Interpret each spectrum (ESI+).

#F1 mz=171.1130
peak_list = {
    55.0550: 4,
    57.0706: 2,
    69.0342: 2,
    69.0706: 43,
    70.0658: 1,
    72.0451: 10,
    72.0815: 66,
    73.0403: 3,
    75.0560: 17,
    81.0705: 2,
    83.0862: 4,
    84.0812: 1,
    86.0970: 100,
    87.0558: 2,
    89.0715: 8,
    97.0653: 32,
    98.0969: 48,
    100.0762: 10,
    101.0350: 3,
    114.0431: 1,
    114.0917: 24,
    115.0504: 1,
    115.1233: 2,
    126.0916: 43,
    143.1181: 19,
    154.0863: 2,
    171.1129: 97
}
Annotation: Composition C8H15N2O2+; not identified further. tR 0.8 min.
Possible structures for C8H14N2O2 [M+H]+ (probability): 2-methyl-5-propan-2-yl-2,5-dihydropyrazine-3,6-diol, CC1N=C(O)C(C(C)C)N=C1O (22%); 3-(2-methylpropyl)piperazine-2,5-dione, CC(C)CC1NC(=O)CNC1=O (4%); none of these (74%)

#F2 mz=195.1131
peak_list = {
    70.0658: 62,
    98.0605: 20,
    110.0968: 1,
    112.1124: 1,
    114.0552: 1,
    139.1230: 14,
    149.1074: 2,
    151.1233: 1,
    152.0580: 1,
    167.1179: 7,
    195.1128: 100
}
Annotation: Composition C10H15N2O2+; not identified further. tR 1.0 min.

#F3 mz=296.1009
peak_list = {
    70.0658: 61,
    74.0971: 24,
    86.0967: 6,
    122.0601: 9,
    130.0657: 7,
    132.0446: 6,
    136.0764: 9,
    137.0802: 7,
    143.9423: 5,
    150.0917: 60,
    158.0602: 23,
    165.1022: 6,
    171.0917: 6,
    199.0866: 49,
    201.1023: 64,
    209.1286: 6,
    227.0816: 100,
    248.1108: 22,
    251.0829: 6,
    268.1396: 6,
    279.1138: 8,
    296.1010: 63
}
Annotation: Likely formula C14H15N3O3 ([M+Na]+, ion C14H15N3NaO3+). Another ion of the same compound would help confirm this. tR 1.2 min.

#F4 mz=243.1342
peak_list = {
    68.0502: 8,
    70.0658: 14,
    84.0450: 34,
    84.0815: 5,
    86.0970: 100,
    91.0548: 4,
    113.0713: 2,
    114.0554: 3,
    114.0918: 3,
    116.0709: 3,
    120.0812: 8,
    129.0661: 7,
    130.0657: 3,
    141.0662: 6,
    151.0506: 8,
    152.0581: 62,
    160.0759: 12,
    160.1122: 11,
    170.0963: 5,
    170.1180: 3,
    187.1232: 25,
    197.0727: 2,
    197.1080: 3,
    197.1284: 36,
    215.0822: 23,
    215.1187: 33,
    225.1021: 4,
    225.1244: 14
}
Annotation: Likely formula C11H18N2O4 ([M+H]+, ion C11H19N2O4+). tR 1.2 min.
Possible structures for C11H18N2O4 [M+H]+ (probability): CC(C)CC1NC(=O)C(CCC(=O)O)NC1=O (16%); none of these (84%)

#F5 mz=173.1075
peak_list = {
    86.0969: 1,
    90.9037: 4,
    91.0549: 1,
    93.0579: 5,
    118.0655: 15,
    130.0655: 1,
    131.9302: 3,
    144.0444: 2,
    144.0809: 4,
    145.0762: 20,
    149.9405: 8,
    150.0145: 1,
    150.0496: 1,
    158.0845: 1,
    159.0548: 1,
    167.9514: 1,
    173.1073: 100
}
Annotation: Composition C11H13N2+; not identified further. tR 1.4 min.

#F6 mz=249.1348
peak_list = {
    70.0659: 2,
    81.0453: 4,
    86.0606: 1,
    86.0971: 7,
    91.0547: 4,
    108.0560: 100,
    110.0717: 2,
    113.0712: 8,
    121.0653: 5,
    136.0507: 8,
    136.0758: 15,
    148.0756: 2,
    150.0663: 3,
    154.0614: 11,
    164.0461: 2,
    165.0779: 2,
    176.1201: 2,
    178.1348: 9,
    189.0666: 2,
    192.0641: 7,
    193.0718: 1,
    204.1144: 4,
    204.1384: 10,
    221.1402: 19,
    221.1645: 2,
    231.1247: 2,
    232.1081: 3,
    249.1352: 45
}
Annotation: Likely formula C12H16N4O2 ([M+H]+, ion C12H17N4O2+). Likely class: Carboxylic acids and derivatives. tR 1.5 min.
Possible structures for C12H16N4O2 [M+H]+ (probability): JBIR-74, CCC(C)C1NC(=O)C(=Cc2cnc[nH]2)NC1=O (34%); CC(C)CC1NC(=O)C(=Cc2c[nH]cn2)NC1=O (in silico) (7%); none of these (59%)

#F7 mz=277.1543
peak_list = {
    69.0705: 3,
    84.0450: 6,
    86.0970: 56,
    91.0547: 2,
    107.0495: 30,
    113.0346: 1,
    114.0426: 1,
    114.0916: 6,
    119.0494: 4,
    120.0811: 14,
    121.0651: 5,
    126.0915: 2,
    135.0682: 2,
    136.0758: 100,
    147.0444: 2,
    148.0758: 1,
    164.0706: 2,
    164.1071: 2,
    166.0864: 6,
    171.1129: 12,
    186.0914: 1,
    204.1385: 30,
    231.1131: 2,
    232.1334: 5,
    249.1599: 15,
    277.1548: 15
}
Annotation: Composition C15H21N2O3+; not identified further. Likely class: Carboxylic acids and derivatives. tR 1.7 min.
Possible structures (probability): Cyclo(Tyr-Leu), CC(C)CC1NC(=O)C(Cc2ccc(O)cc2)NC1=O as [M+H]+ (22%); CCC(C)C1NC(=O)C(Cc2ccc(O)cc2)NC1=O as [M+H]+ (21%); H-Leu-Tyr-OH, CC(C)CC(N)C(=O)NC(Cc1ccc(O)cc1)C(=O)O as [M+H-H2O]+ (3%); none of these (54%)

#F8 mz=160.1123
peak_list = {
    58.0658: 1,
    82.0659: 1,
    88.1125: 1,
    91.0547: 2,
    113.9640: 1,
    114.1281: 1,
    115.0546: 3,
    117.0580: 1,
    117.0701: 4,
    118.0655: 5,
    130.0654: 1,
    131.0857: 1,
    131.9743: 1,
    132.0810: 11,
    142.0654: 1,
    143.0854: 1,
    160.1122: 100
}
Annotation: Composition C11H14N+; not identified further. tR 1.8 min.

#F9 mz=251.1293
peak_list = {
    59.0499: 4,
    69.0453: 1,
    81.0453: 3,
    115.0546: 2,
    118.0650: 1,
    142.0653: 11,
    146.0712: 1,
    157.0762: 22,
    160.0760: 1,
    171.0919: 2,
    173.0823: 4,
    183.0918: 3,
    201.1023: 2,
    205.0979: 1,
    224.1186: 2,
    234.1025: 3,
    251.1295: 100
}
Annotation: Likely formula C15H14N4 ([M+H]+, ion C15H15N4+). tR 1.9 min.

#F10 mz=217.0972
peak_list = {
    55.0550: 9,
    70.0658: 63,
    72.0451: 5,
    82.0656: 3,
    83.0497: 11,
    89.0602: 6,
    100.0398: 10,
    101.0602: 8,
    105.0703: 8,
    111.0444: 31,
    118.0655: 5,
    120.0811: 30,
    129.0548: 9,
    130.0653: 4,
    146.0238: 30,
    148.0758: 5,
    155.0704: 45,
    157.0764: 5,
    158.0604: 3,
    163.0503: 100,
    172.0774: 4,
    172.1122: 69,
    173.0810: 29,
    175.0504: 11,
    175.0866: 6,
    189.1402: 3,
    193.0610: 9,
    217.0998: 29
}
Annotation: Composition C12H13N2O2+; not identified further. Another ion of the same compound would help confirm this. tR 1.9 min.

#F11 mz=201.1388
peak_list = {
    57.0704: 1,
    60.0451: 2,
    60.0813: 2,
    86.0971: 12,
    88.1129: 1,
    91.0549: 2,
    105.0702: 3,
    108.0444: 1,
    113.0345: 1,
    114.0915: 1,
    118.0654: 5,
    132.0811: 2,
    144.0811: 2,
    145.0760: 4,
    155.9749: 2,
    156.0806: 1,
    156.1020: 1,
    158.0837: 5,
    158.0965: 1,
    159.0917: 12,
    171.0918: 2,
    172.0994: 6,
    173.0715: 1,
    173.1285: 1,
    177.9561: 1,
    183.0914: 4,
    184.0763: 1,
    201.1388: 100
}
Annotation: Composition C13H17N2+; not identified further. tR 2.0 min.

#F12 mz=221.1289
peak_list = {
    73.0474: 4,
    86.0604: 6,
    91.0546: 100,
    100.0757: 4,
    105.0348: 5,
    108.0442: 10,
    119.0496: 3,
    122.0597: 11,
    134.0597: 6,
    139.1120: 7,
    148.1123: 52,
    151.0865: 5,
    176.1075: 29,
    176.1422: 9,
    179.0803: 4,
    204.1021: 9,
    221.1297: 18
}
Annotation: Likely formula C12H16N2O2 ([M+H]+, ion C12H17N2O2+). tR 2.1 min.

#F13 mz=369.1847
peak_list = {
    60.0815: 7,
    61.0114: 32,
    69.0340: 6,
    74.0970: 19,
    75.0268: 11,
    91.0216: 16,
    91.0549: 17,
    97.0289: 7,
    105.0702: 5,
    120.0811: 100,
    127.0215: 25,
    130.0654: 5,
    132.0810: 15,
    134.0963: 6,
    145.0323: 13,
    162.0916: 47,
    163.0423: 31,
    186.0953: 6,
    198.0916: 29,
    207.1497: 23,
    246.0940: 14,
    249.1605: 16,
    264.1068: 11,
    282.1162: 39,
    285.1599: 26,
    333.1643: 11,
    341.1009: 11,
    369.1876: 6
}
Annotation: Likely formula C18H28N2O4S ([M+H]+, ion C18H29N2O4S+). Likely class: Carboxylic acids and derivatives. tR 2.1 min.

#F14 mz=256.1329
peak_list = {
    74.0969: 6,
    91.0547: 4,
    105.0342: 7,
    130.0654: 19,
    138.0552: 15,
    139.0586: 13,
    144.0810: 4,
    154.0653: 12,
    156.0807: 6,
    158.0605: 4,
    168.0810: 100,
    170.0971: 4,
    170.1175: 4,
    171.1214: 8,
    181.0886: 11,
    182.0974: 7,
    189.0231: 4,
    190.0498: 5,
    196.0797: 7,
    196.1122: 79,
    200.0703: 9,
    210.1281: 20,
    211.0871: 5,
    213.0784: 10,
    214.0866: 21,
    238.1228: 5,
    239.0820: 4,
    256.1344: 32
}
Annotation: Composition C16H18NO2+; not identified further. tR 2.2 min.

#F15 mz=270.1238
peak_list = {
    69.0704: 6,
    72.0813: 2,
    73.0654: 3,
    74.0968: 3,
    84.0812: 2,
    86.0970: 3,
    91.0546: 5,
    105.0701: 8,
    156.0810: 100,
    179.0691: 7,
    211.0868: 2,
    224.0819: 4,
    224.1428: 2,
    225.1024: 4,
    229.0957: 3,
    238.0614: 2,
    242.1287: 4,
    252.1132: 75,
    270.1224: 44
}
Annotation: Composition C15H16N3O2+; not identified further. tR 2.3 min.

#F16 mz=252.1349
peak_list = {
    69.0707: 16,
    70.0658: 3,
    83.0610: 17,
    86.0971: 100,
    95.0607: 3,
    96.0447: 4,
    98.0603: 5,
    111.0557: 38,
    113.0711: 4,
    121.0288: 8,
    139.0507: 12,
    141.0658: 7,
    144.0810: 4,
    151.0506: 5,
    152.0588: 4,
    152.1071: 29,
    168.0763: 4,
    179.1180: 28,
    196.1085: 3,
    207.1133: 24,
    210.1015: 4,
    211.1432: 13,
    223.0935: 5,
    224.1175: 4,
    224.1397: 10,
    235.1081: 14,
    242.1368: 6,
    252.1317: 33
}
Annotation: Likely formula C12H17N3O3 ([M+H]+, ion C12H18N3O3+). tR 2.4 min.

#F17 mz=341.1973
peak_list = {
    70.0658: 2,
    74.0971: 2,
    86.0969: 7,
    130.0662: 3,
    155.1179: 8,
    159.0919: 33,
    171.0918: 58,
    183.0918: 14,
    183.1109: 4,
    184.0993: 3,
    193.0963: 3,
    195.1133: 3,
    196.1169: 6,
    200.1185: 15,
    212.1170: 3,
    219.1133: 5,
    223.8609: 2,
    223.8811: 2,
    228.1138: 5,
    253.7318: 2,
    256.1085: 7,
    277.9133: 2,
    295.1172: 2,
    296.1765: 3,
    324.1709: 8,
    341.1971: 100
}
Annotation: Likely formula C19H24N4O2 ([M+H]+, ion C19H25N4O2+). tR 2.5 min.

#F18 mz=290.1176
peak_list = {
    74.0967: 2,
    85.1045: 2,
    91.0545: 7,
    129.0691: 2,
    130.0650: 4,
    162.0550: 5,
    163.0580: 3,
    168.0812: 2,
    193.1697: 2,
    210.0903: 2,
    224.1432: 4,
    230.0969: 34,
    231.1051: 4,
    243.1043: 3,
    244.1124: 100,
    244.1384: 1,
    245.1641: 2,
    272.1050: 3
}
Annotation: Composition C19H16NO2+; not identified further. tR 2.5 min.

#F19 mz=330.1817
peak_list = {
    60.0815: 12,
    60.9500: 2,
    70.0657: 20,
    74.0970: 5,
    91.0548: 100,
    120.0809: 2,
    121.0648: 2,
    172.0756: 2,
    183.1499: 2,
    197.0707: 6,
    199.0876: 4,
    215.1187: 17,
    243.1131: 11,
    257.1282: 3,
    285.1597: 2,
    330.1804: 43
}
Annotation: Tentative composition C18H24N3O3+. tR 2.6 min.

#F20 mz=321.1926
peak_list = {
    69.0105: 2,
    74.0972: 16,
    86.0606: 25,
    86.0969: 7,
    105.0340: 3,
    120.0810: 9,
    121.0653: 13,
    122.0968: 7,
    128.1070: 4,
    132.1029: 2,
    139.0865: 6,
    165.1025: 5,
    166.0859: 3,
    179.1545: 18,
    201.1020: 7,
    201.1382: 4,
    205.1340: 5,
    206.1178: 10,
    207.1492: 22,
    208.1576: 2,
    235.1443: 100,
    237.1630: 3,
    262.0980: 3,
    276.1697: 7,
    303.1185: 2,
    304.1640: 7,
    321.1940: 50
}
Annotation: C16H25N4O3+ fits the precursor and fragments; [M+H]+ of C16H24N4O3. Structure not assigned. tR 2.8 min.

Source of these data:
Source: Bacillus subtilis
Treatment: untreated control
Dataset: ChemProp2-Xenobiotic Metabolism
Tags: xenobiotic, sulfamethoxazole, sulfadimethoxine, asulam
